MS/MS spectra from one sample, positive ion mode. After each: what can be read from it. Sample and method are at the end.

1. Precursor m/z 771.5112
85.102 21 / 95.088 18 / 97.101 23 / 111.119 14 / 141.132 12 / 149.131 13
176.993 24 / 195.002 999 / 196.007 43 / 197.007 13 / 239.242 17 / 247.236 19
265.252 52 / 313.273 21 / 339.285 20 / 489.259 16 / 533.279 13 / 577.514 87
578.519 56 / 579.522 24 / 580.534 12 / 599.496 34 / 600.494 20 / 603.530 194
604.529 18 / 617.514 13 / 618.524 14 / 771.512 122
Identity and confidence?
C40H77NaO10P+; most likely C40H77O10P as [M+Na]+. No structure assigned. Likely class: Glycerophospholipids. Elutes at 582 s.
Peak formulas, by exact mass: 771.512 C40H77NaO10P+ precursor; 195.002 C3H9NaO6P+

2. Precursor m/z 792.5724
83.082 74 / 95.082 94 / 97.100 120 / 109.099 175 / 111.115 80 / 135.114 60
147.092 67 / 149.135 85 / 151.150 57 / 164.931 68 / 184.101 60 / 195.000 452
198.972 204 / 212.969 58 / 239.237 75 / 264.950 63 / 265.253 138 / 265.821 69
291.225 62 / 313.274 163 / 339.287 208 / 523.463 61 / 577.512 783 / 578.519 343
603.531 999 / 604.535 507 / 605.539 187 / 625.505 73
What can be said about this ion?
Fragments are those of a phosphatidylglycerol (or its isomer BMP). Mass fits PG 36:2, C42H79O10P, as [M+NH4]+. Elutes at 591 s.
Peak formulas, by exact mass: 339.287 C21H39O3+; 313.274 C19H37O3+; 265.253 C18H33O+; 239.237 C16H31O+; 97.100 C7H13+

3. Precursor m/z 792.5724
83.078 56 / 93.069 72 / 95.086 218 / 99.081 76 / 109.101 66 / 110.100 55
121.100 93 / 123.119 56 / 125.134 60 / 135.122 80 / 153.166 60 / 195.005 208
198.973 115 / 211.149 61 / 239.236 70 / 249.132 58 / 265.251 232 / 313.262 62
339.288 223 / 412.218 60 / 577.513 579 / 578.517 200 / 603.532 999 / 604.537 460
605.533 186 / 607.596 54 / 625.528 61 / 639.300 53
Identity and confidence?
phosphatidylglycerol (or its isomer BMP); PG 36:2; C42H79O10P; [M+NH4]+. Sum composition; the individual chains are not resolved. Elutes at 611 s.
Peak formulas, by exact mass: 339.288 C21H39O3+; 265.251 C18H33O+; 249.132 C11H21O6+; 239.236 C16H31O+; 211.149 C16H19+; 195.005 C5H8O6P+; 125.134 C9H17+; 121.100 C9H13+; 109.101 C8H13+; 99.081 C6H11O+; 95.086 C7H11+; 93.069 C7H9+

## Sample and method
Source given for the study: environmental samples
MS platform: maXis
Preparation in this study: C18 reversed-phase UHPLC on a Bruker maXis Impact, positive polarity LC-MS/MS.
Material: bacterial isolate
Setting: cave
Study: Cave Bacteria Metabolic Profiling
